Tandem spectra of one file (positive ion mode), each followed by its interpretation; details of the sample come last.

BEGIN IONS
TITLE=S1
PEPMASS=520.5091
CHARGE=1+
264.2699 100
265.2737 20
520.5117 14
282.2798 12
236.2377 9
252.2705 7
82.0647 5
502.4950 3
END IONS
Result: Ion formula C34H66NO2+; adduct and structure open. (p = 1.00). Retention 589 s.
Assigned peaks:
82.0647 C5H8N+
236.2377 C16H30N+
264.2699 C18H34N+
282.2798 C18H36NO+
520.5117 C34H66NO2+ (precursor)

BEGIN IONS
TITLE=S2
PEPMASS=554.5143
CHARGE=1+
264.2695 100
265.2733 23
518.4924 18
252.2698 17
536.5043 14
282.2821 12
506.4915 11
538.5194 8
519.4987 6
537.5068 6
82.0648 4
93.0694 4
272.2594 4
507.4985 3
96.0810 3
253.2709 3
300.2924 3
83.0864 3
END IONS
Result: Likely formula C34H67NO4 ([M+H]+, ion C34H68NO4+). (p = 0.97). Retention 564 s.
Assigned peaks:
82.0648 C5H8N+
252.2698 C17H34N+
264.2695 C18H34N+
506.4915 C33H64NO2+ (CH4O2 lost)
518.4924 C34H64NO2+ (2 H2O lost)
536.5043 C34H66NO3+ (H2O lost)

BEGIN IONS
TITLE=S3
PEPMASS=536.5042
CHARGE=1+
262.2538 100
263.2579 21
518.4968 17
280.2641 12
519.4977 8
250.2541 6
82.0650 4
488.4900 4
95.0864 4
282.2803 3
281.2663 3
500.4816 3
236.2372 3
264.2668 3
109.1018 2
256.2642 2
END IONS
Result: Likely formula C34H65NO3 ([M+H]+, ion C34H66NO3+). (p = 0.98). Retention 558 s.
Assigned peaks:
82.0650 C5H8N+
250.2541 C17H32N+
262.2538 C18H32N+
280.2641 C18H34NO+

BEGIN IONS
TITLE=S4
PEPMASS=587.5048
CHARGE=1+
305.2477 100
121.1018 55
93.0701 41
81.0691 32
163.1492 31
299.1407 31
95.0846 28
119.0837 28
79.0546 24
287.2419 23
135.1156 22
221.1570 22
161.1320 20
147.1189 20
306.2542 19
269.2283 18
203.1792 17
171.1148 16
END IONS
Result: Ion formula C38H67O4+; adduct and structure open. (p = 0.97). Retention 599 s.
Assigned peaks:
79.0546 C6H7+
81.0691 C6H9+
93.0701 C7H9+
121.1018 C9H13+
161.1320 C12H17+
163.1492 C12H19+
203.1792 C15H23+
305.2477 C20H33O2+
306.2542 C20H34O2+•

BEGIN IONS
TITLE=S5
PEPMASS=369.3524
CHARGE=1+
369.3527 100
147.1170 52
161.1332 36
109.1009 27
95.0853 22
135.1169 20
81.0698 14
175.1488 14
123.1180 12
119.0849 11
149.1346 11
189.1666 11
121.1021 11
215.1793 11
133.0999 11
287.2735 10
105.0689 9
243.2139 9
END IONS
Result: Ion formula C27H45+; adduct and structure open. (p = 1.00). Retention 569 s.
Assigned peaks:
81.0698 C6H9+
95.0853 C7H11+
109.1009 C8H13+
119.0849 C9H11+
121.1021 C9H13+
123.1180 C9H15+
135.1169 C10H15+
147.1170 C11H15+
161.1332 C12H17+
175.1488 C13H19+ (C14H26 lost)
215.1793 C16H23+ (C11H22 lost)
287.2735 C21H35+ (C6H10 lost)
369.3527 C27H45+ (precursor)

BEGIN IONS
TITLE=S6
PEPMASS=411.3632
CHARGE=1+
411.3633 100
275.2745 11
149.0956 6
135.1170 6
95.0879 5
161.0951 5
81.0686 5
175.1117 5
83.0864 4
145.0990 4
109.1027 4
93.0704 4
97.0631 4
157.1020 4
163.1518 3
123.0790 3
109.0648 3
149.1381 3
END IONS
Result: Ion formula C29H47O+; adduct and structure open. (p = 0.96). Retention 573 s.
Assigned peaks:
83.0864 C6H11+
93.0704 C7H9+
109.0648 C7H9O+
135.1170 C10H15+
149.0956 C10H13O+
157.1020 C12H13+
175.1117 C12H15O+
275.2745 C20H35+ (C9H12O lost)
411.3633 C29H47O+ (precursor)
Possible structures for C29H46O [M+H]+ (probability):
Stigmasta-4,6-dien-3-one, CCC(CCC(C)C1CCC2C3C=CC4=CC(=O)CCC4(C)C3CCC12C)C(C)C (0.14)
Stigmasta-3,5-dien-7-one, CCC(CCC(C)C1CCC2C3C(=O)C=C4C=CCCC4(C)C3CCC12C)C(C)C (0.07)
CC(C)CCCC(C)C1(C)CCC2C3(C)C=CC4=CC(=O)CCC4(C)C3CCC21C (0.04)
not listed (0.75)

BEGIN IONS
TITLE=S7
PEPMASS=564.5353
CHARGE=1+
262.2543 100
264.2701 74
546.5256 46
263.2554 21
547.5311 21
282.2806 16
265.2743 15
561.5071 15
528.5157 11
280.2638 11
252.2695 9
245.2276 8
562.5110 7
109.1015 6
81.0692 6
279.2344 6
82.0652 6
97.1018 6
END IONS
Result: Level 3: Cer 36:2;O2 | C36H69NO3 | [M+H]+. Retention 593 s.
Assigned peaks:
81.0692 C6H9+
82.0652 C5H8N+
97.1018 C7H13+
109.1015 C8H13+
245.2276 C18H29+
252.2695 C17H34N+
262.2543 C18H32N+
264.2701 C18H34N+
280.2638 C18H34NO+
282.2806 C18H36NO+
528.5157 C36H66NO+ (2 H2O lost)
546.5256 C36H68NO2+ (H2O lost)

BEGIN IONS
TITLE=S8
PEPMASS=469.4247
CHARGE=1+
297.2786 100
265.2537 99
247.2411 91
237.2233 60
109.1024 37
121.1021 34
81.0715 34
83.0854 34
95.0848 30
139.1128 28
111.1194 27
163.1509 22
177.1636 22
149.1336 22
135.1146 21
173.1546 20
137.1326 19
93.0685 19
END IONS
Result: Likely formula C29H56O4 ([M+H]+, ion C29H57O4+). (p = 0.92). Retention 595 s.
Assigned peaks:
83.0854 C6H11+
95.0848 C7H11+
121.1021 C9H13+
137.1326 C10H17+
139.1128 C9H15O+
149.1336 C11H17+
173.1546 C10H21O2+
177.1636 C13H21+
247.2411 C18H31+
265.2537 C18H33O+
297.2786 C19H37O2+ (C10H20O2 lost)
Possible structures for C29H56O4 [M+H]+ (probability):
12-hydroxy stearic acid-C10:0, CCCCCCCCCC(=O)OC(CCCCCCC)CCCCCCCCCCC(=O)O (0.06)
methyl 10-decanoyloxyoctadecanoate, CCCCCCCCCC(=O)OC(CCCCCCCC)CCCCCCCCC(=O)OC (0.04)
not listed (0.90)

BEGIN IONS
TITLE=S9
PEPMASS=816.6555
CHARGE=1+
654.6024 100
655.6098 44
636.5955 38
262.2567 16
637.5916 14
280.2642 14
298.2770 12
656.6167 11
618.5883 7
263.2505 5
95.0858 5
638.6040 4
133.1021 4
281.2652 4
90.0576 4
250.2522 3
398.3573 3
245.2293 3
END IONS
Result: Lipid HexCer 40:1;O4 (C46H89NO10, [M+H]+); chains and positions are not fixed. (p = 0.92). Retention 584 s.
Assigned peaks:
95.0858 C7H11+
133.1021 C10H13+
280.2642 C18H34NO+
636.5955 C40H78NO4+ (C6H12O6 lost)
637.5916 C44H77O2+ (C2H13NO8 lost)
654.6024 C40H80NO5+ (C6H10O5 lost)
656.6167 C40H82NO5+ (C6H8O5 lost)

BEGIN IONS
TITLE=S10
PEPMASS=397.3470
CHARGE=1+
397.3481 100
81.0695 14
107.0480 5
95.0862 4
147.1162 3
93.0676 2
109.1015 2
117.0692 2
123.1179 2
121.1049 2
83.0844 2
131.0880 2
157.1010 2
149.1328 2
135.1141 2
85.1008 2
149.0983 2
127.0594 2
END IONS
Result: Ion formula C28H45O+; adduct and structure open. (p = 0.96). Retention 564 s.
Assigned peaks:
81.0695 C6H9+
85.1008 C6H13+
95.0862 C7H11+
109.1015 C8H13+
117.0692 C9H9+
123.1179 C9H15+
147.1162 C11H15+
149.1328 C11H17+
157.1010 C12H13+
397.3481 C28H45O+ (precursor)
Possible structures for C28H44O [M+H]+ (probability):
Vitamin D2, C=C1CCC(O)CC1=CC=C1CCCC2(C)C1CCC2C(C)C=CC(C)C(C)C (0.36)
CC(C)C(C)C=CC(C)C1CCC2C3CC(=O)C4CC=CCC4(C)C3CCC12C (0.09)
CC(C)CCCC(C)C1CCC2C3CC45C=CC(=O)C4CCC5(C)C3CCC12C (0.03)
not listed (0.52)

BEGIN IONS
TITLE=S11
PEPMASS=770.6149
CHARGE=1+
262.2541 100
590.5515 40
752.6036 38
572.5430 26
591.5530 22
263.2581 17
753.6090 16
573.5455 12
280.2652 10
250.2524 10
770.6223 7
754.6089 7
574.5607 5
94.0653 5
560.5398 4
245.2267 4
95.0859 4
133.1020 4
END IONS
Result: Ion formula C44H84NO9+; adduct and structure open. Likely class: Sphingolipids. (p = 0.97). Retention 566 s.
Assigned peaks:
94.0653 C6H8N+
250.2524 C17H32N+
262.2541 C18H32N+
560.5398 C37H70NO2+
572.5430 C38H70NO2+ (C6H14O7 lost)
590.5515 C38H72NO3+ (C6H12O6 lost)
591.5530 C42H71O+ (C2H13NO8 lost)
752.6036 C44H82NO8+ (H2O lost)
770.6223 C44H84NO9+ (precursor)

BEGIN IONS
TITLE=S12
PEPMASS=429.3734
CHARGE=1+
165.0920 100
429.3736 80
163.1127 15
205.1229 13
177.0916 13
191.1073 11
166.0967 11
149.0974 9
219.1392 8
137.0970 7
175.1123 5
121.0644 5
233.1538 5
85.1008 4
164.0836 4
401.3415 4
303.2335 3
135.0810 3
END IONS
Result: Ion formula C29H49O2+; adduct and structure open. Likely class: Prenol lipids. (p = 0.96). Retention 579 s.
Assigned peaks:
85.1008 C6H13+
121.0644 C8H9O+
137.0970 C9H13O+
163.1127 C11H15O+
165.0920 C10H13O2+
175.1123 C12H15O+
177.0916 C11H13O2+
191.1073 C12H15O2+
205.1229 C13H17O2+
219.1392 C14H19O2+
233.1538 C15H21O2+ (C14H28 lost)
401.3415 C27H45O2+ (C2H4 lost)
429.3736 C29H49O2+ (precursor)

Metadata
Sample origin: Homo sapiens
MS platform: maXis
Extract: 90% ethanol
Cesarean delivery: No
Clinical group: rotavirus vaccine responder
Treatment: antibiotic use: <1 week
Material: stool
Project: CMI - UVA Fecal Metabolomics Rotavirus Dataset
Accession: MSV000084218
